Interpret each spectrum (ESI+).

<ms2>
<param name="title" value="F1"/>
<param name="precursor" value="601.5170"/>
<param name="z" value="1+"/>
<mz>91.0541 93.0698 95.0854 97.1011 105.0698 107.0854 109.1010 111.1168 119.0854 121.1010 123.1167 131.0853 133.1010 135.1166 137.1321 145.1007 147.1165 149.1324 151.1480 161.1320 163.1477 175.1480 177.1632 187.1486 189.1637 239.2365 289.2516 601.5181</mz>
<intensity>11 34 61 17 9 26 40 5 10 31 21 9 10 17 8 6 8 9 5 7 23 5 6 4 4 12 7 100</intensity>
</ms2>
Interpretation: Ion C39H69O4+, likely [M+H-H2O]+ of C39H70O5; structure open. Class: Glycerolipids. Confidence 0.96. tR 46.3 min.
Peak assignments: 91.0541 = C7H7+ | 93.0698 = C7H9+ | 95.0854 = C7H11+ | 97.1011 = C7H13+ | 105.0698 = C8H9+ | 107.0854 = C8H11+ | 109.1010 = C8H13+ | 111.1168 = C8H15+ | 119.0854 = C9H11+ | 121.1010 = C9H13+ | 123.1167 = C9H15+ | 131.0853 = C10H11+ | 133.1010 = C10H13+ | 135.1166 = C10H15+ | 137.1321 = C10H17+ | 145.1007 = C11H13+ | 147.1165 = C11H15+ | 149.1324 = C11H17+ | 151.1480 = C11H19+ | 161.1320 = C12H17+ | 163.1477 = C12H19+ | 175.1480 = C13H19+ | 177.1632 = C13H21+ | 187.1486 = C14H19+ | 189.1637 = C14H21+ | 239.2365 = C16H31O+ | 289.2516 = C20H33O+ | 601.5181 = C39H69O4+ precursor

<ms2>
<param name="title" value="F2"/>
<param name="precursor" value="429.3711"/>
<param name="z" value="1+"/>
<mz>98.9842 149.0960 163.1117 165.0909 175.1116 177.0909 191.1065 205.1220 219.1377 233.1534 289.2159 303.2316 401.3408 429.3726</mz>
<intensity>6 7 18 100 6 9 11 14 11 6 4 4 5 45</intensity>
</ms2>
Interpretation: Tentative composition C29H49O2+. Confidence 0.87. tR 45.6 min.
Peak assignments: 149.0960 = C10H13O+ | 163.1117 = C11H15O+ | 165.0909 = C10H13O2+ | 175.1116 = C12H15O+ | 177.0909 = C11H13O2+ | 191.1065 = C12H15O2+ | 205.1220 = C13H17O2+ | 219.1377 = C14H19O2+ | 233.1534 = C15H21O2+ | 289.2159 = C19H29O2+ | 303.2316 = C20H31O2+ | 401.3408 = C27H45O2+ loss of C2H4 | 429.3726 = C29H49O2+ precursor

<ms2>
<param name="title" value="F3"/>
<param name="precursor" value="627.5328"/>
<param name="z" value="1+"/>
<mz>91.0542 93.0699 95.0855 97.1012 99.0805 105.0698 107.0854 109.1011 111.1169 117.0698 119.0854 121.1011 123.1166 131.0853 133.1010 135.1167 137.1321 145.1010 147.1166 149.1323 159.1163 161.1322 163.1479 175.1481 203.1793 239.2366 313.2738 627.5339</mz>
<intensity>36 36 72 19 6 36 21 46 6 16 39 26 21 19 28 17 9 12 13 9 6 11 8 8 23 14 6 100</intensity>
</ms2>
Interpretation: Ion C41H71O4+, likely [M+H-H2O]+ of C41H72O5; structure open. Class: Glycerolipids. Confidence 0.96. tR 48.1 min.
Peak assignments: 91.0542 = C7H7+ | 93.0699 = C7H9+ | 95.0855 = C7H11+ | 97.1012 = C7H13+ | 99.0805 = C6H11O+ | 105.0698 = C8H9+ | 107.0854 = C8H11+ | 109.1011 = C8H13+ | 111.1169 = C8H15+ | 117.0698 = C9H9+ | 119.0854 = C9H11+ | 121.1011 = C9H13+ | 123.1166 = C9H15+ | 131.0853 = C10H11+ | 133.1010 = C10H13+ | 135.1167 = C10H15+ | 137.1321 = C10H17+ | 145.1010 = C11H13+ | 147.1166 = C11H15+ | 149.1323 = C11H17+ | 159.1163 = C12H15+ | 161.1322 = C12H17+ | 163.1479 = C12H19+ | 175.1481 = C13H19+ | 203.1793 = C15H23+ | 239.2366 = C16H31O+ | 313.2738 = C19H37O3+ | 627.5339 = C41H71O4+ precursor

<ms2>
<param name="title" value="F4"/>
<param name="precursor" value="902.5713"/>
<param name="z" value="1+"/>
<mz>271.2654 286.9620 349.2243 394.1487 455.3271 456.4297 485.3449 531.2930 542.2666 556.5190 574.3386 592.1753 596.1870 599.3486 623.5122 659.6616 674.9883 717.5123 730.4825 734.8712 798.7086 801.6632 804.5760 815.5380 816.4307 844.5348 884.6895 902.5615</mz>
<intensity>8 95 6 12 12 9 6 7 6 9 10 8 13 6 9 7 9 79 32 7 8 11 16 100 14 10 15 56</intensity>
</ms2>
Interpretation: No annotation. tR 44.4 min.

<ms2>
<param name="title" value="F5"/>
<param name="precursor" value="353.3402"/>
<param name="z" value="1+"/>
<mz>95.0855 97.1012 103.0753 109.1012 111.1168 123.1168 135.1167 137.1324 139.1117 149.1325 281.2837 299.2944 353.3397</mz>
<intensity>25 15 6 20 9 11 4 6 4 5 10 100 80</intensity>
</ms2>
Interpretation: Tentative composition C23H45O2+. Confidence 0.88. tR 44.3 min.
Peak assignments: 95.0855 = C7H11+ | 97.1012 = C7H13+ | 103.0753 = C5H11O2+ | 109.1012 = C8H13+ | 111.1168 = C8H15+ | 123.1168 = C9H15+ | 135.1167 = C10H15+ | 137.1324 = C10H17+ | 139.1117 = C9H15O+ | 149.1325 = C11H17+ | 281.2837 = C19H37O+ loss of C4H8O | 299.2944 = C19H39O2+ loss of C4H6 | 353.3397 = C23H45O2+ precursor

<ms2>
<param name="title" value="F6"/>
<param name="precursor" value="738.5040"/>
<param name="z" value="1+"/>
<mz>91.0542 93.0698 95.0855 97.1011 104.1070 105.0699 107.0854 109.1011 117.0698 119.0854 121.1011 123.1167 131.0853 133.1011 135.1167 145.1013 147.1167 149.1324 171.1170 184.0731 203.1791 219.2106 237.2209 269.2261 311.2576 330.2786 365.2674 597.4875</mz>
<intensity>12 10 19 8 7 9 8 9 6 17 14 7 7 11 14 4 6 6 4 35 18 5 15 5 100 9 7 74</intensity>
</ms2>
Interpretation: The ion is C41H73NO8P+. Confidence 1.00. tR 49.1 min.
Peak assignments: 91.0542 = C7H7+ | 93.0698 = C7H9+ | 95.0855 = C7H11+ | 97.1011 = C7H13+ | 104.1070 = C5H14NO+ | 105.0699 = C8H9+ | 107.0854 = C8H11+ | 109.1011 = C8H13+ | 117.0698 = C9H9+ | 119.0854 = C9H11+ | 121.1011 = C9H13+ | 123.1167 = C9H15+ | 131.0853 = C10H11+ | 133.1011 = C10H13+ | 135.1167 = C10H15+ | 145.1013 = C11H13+ | 147.1167 = C11H15+ | 149.1324 = C11H17+ | 171.1170 = C13H15+ | 184.0731 = C5H15NO4P+ | 203.1791 = C15H23+ | 219.2106 = C16H27+ | 237.2209 = C16H29O+ | 269.2261 = C20H29+ | 311.2576 = C19H35O3+ | 330.2786 = C22H36NO+ | 365.2674 = C22H37O4+ | 597.4875 = C39H65O4+

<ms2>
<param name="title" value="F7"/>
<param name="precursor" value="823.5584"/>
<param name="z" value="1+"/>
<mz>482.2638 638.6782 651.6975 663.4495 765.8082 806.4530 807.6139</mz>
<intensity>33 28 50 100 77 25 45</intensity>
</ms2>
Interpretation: Unassigned. tR 48.0 min.

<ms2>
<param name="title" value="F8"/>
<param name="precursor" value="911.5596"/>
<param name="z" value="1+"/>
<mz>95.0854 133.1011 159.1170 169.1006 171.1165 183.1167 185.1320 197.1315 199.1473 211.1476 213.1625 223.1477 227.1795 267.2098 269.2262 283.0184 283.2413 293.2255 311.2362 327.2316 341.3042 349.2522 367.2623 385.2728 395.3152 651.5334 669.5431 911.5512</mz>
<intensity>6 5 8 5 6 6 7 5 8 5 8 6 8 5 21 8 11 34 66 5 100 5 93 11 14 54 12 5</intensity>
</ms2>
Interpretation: Ion C49H84O13P+, likely [M+H]+ of C49H83O13P; structure open. Confidence 0.94. tR 48.2 min.
Peak assignments: 95.0854 = C7H11+ | 133.1011 = C10H13+ | 159.1170 = C12H15+ | 169.1006 = C13H13+ | 171.1165 = C13H15+ | 183.1167 = C14H15+ | 185.1320 = C14H17+ | 197.1315 = C15H17+ | 199.1473 = C15H19+ | 211.1476 = C16H19+ | 223.1477 = C17H19+ | 227.1795 = C17H23+ | 267.2098 = C20H27+ | 269.2262 = C20H29+ | 283.2413 = C21H31+ | 293.2255 = C22H29+ | 311.2362 = C22H31O+ | 327.2316 = C22H31O2+ | 341.3042 = C21H41O3+ | 349.2522 = C25H33O+ | 367.2623 = C25H35O2+ | 395.3152 = C24H43O4+

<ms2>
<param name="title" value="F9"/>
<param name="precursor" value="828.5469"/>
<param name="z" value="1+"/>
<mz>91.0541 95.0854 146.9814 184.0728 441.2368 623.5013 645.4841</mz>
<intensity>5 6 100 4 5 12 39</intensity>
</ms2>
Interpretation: [M+Na]+ of PC 38:6, C46H80NO8P. Confidence 0.92. tR 50.5 min.
Peak assignments: 91.0541 = C7H7+ | 95.0854 = C7H11+ | 146.9814 = C2H5NaO4P+ | 441.2368 = C21H39NaO6P+

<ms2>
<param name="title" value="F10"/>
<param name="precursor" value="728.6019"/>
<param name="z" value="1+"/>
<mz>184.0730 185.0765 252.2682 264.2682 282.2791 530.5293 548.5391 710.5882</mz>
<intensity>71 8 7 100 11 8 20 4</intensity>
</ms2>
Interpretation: Lipid: HexCer 18:1;O2/18:0 (C42H81NO8, [M+H]+). Double-bond positions are not determined. tR 47.8 min.
Peak assignments: 252.2682 = C17H34N+ | 264.2682 = C18H34N+ | 282.2791 = C18H36NO+ | 530.5293 = C36H68NO+ | 548.5391 = C36H70NO2+

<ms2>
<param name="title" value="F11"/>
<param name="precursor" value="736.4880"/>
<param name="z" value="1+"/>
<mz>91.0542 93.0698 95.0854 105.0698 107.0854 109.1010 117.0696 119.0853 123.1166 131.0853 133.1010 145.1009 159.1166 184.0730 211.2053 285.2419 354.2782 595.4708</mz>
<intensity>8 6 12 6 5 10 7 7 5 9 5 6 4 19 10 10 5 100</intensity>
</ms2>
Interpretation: The ion is C41H71NO8P+. Confidence 1.00. tR 46.9 min.
Peak assignments: 91.0542 = C7H7+ | 93.0698 = C7H9+ | 95.0854 = C7H11+ | 105.0698 = C8H9+ | 107.0854 = C8H11+ | 109.1010 = C8H13+ | 117.0696 = C9H9+ | 119.0853 = C9H11+ | 123.1166 = C9H15+ | 131.0853 = C10H11+ | 133.1010 = C10H13+ | 145.1009 = C11H13+ | 159.1166 = C12H15+ | 184.0730 = C5H15NO4P+ | 211.2053 = C14H27O+ | 285.2419 = C17H33O3+ | 354.2782 = C24H36NO+ | 595.4708 = C39H63O4+

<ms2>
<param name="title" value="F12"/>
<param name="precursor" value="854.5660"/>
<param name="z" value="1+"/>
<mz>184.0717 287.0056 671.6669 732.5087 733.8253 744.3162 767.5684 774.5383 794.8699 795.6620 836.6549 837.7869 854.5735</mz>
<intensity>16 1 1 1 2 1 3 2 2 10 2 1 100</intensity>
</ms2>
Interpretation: Lipid: PC 42:10 (C50H80NO8P, [M+H]+). Sum composition; the individual chains are not resolved. tR 47.8 min.

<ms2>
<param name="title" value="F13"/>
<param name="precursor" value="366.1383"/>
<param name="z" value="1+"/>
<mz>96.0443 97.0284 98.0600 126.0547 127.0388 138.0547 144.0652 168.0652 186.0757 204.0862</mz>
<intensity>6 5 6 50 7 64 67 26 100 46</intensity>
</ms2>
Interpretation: The ion is C14H24NO10+. Confidence 1.00. tR 45.3 min.
Peak assignments: 96.0443 = C5H6NO+ | 97.0284 = C5H5O2+ | 98.0600 = C5H8NO+ | 126.0547 = C6H8NO2+ | 127.0388 = C6H7O3+ | 138.0547 = C7H8NO2+ | 144.0652 = C6H10NO3+ | 168.0652 = C8H10NO3+ | 186.0757 = C8H12NO4+ | 204.0862 = C8H14NO5+

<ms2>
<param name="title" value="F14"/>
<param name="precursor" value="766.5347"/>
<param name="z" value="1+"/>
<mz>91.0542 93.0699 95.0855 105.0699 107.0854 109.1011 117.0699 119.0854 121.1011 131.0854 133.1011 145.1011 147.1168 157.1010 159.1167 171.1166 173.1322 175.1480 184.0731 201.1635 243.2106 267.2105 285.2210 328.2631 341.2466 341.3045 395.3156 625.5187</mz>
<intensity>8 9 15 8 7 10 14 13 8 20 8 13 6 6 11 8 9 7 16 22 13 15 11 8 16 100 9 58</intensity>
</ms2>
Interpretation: The ion is C43H77NO8P+. Confidence 1.00. tR 45.0 min.
Peak assignments: 91.0542 = C7H7+ | 93.0699 = C7H9+ | 95.0855 = C7H11+ | 105.0699 = C8H9+ | 107.0854 = C8H11+ | 109.1011 = C8H13+ | 117.0699 = C9H9+ | 119.0854 = C9H11+ | 121.1011 = C9H13+ | 131.0854 = C10H11+ | 133.1011 = C10H13+ | 145.1011 = C11H13+ | 147.1168 = C11H15+ | 157.1010 = C12H13+ | 159.1167 = C12H15+ | 171.1166 = C13H15+ | 173.1322 = C13H17+ | 175.1480 = C13H19+ | 184.0731 = C5H15NO4P+ | 201.1635 = C15H21+ | 243.2106 = C18H27+ | 267.2105 = C20H27+ | 285.2210 = C20H29O+ | 328.2631 = C22H34NO+ | 341.2466 = C23H33O2+ | 341.3045 = C21H41O3+ | 395.3156 = C24H43O4+ | 625.5187 = C41H69O4+

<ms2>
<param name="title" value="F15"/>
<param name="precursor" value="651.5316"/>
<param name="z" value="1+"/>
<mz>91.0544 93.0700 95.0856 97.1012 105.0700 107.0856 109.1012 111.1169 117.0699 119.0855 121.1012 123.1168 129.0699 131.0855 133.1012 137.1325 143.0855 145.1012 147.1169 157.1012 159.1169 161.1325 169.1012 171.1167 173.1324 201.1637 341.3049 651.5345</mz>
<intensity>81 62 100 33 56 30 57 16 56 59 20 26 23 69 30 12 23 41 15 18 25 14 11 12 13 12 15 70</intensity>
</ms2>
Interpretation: The ion is C43H71O4+. Confidence 0.97. tR 50.3 min.
Peak assignments: 91.0544 = C7H7+ | 93.0700 = C7H9+ | 95.0856 = C7H11+ | 97.1012 = C7H13+ | 105.0700 = C8H9+ | 107.0856 = C8H11+ | 109.1012 = C8H13+ | 111.1169 = C8H15+ | 117.0699 = C9H9+ | 119.0855 = C9H11+ | 121.1012 = C9H13+ | 123.1168 = C9H15+ | 129.0699 = C10H9+ | 131.0855 = C10H11+ | 133.1012 = C10H13+ | 137.1325 = C10H17+ | 143.0855 = C11H11+ | 145.1012 = C11H13+ | 147.1169 = C11H15+ | 157.1012 = C12H13+ | 159.1169 = C12H15+ | 161.1325 = C12H17+ | 169.1012 = C13H13+ | 171.1167 = C13H15+ | 173.1324 = C13H17+ | 201.1637 = C15H21+ | 341.3049 = C21H41O3+ | 651.5345 = C43H71O4+ precursor

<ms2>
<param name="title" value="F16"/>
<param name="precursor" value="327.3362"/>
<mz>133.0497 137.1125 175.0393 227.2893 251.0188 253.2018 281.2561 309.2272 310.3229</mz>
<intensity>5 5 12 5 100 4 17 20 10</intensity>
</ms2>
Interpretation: No confident match or formula. tR 41.8 min.

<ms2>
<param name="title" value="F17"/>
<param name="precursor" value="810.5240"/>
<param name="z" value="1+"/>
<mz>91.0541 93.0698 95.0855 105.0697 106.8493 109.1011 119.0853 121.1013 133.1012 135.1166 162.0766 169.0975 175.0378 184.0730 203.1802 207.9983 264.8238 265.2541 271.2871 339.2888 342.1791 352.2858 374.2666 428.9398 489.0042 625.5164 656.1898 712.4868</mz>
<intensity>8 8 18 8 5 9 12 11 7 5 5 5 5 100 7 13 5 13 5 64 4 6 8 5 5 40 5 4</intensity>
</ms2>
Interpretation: Lipid: PS 38:5 (C44H76NO10P, [M+H]+). tR 46.4 min.
Peak assignments: 91.0541 = C7H7+ | 93.0698 = C7H9+ | 95.0855 = C7H11+ | 105.0697 = C8H9+ | 109.1011 = C8H13+ | 119.0853 = C9H11+ | 121.1013 = C9H13+ | 133.1012 = C10H13+ | 135.1166 = C10H15+ | 162.0766 = C6H12NO4+ | 203.1802 = C15H23+ | 339.2888 = C21H39O3+ | 352.2858 = C21H38NO3+

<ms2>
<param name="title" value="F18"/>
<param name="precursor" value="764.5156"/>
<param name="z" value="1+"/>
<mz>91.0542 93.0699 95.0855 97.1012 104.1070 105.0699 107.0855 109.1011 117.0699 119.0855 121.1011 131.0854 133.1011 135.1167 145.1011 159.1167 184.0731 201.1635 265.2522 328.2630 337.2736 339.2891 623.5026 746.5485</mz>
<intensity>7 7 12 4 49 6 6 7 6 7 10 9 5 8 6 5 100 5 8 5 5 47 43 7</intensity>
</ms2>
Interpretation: The ion is C43H75NO8P+. Class: Glycerophospholipids. Confidence 0.98. tR 50.8 min.
Peak assignments: 91.0542 = C7H7+ | 93.0699 = C7H9+ | 95.0855 = C7H11+ | 97.1012 = C7H13+ | 104.1070 = C5H14NO+ | 105.0699 = C8H9+ | 107.0855 = C8H11+ | 109.1011 = C8H13+ | 117.0699 = C9H9+ | 119.0855 = C9H11+ | 121.1011 = C9H13+ | 131.0854 = C10H11+ | 133.1011 = C10H13+ | 135.1167 = C10H15+ | 145.1011 = C11H13+ | 159.1167 = C12H15+ | 184.0731 = C5H15NO4P+ | 201.1635 = C15H21+ | 265.2522 = C18H33O+ | 328.2630 = C22H34NO+ | 337.2736 = C21H37O3+ | 339.2891 = C21H39O3+ | 623.5026 = C41H67O4+

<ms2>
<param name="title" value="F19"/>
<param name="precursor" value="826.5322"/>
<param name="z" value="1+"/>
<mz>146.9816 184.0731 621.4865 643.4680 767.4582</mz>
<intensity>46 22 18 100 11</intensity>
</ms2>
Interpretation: Ion C46H78NNaO8P+, likely [M+Na]+ of C46H78NO8P; structure open. Confidence 0.98. tR 46.2 min.
Peak assignments: 146.9816 = C2H5NaO4P+ | 767.4582 = C43H69NaO8P+ loss of C3H9N

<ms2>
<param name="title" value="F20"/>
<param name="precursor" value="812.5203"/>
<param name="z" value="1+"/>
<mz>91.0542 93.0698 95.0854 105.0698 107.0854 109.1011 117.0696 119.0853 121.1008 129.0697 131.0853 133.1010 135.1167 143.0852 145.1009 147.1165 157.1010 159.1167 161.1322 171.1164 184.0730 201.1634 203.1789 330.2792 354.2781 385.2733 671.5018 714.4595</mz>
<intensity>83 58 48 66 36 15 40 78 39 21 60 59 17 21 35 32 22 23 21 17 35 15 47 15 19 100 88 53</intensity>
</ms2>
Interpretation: The ion is C47H75NO8P+. Confidence 1.00. tR 48.6 min.
Peak assignments: 91.0542 = C7H7+ | 93.0698 = C7H9+ | 95.0854 = C7H11+ | 105.0698 = C8H9+ | 107.0854 = C8H11+ | 109.1011 = C8H13+ | 117.0696 = C9H9+ | 119.0853 = C9H11+ | 121.1008 = C9H13+ | 129.0697 = C10H9+ | 131.0853 = C10H11+ | 133.1010 = C10H13+ | 135.1167 = C10H15+ | 143.0852 = C11H11+ | 145.1009 = C11H13+ | 147.1165 = C11H15+ | 157.1010 = C12H13+ | 159.1167 = C12H15+ | 161.1322 = C12H17+ | 171.1164 = C13H15+ | 184.0730 = C5H15NO4P+ | 201.1634 = C15H21+ | 203.1789 = C15H23+ | 330.2792 = C22H36NO+ | 385.2733 = C25H37O3+ | 671.5018 = C45H67O4+ | 714.4595 = C42H67O7P+•

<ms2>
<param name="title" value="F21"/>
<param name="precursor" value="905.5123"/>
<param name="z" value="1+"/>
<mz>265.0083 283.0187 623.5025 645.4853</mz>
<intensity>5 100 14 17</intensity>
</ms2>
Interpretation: [M+Na]+ of PI 38:6, C47H79O13P. Confidence 0.98. tR 42.2 min.
Peak assignments: 265.0083 = C6H11NaO8P+ | 283.0187 = C6H13NaO9P+

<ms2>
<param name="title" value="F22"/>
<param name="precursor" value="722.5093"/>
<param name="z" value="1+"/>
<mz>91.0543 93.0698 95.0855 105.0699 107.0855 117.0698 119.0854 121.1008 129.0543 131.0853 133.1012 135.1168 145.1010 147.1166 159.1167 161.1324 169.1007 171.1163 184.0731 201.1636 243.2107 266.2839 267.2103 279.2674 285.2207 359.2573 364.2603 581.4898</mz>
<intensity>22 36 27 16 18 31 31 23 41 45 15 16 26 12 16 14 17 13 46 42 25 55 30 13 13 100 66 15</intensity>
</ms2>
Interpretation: The ion is C41H73NO7P+. Confidence 1.00. tR 40.8 min.
Peak assignments: 91.0543 = C7H7+ | 93.0698 = C7H9+ | 95.0855 = C7H11+ | 105.0699 = C8H9+ | 107.0855 = C8H11+ | 117.0698 = C9H9+ | 119.0854 = C9H11+ | 121.1008 = C9H13+ | 129.0543 = C6H9O3+ | 131.0853 = C10H11+ | 133.1012 = C10H13+ | 135.1168 = C10H15+ | 145.1010 = C11H13+ | 147.1166 = C11H15+ | 159.1167 = C12H15+ | 161.1324 = C12H17+ | 169.1007 = C13H13+ | 171.1163 = C13H15+ | 184.0731 = C5H15NO4P+ | 201.1636 = C15H21+ | 243.2107 = C18H27+ | 266.2839 = C18H36N+ | 267.2103 = C20H27+ | 279.2674 = C19H35O+ | 285.2207 = C20H29O+ | 359.2573 = C23H35O3+ | 364.2603 = C18H39NO4P+

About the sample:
Organism: Mus musculus
Mass spectrometer: LTQ Orbitrap Velos
Study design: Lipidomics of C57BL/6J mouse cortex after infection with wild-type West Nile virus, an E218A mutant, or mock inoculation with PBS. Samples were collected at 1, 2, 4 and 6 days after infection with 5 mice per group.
Treatment: wild-type West Nile virus
Method: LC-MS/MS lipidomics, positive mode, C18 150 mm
Strain: C57BL/6J
Material: brain cortex
Time: 2 days
Extract: MPLEx chloroform/methanol, lipid phase
Project: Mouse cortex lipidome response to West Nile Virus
Keywords: omics, lipidomics, WNV
MassIVE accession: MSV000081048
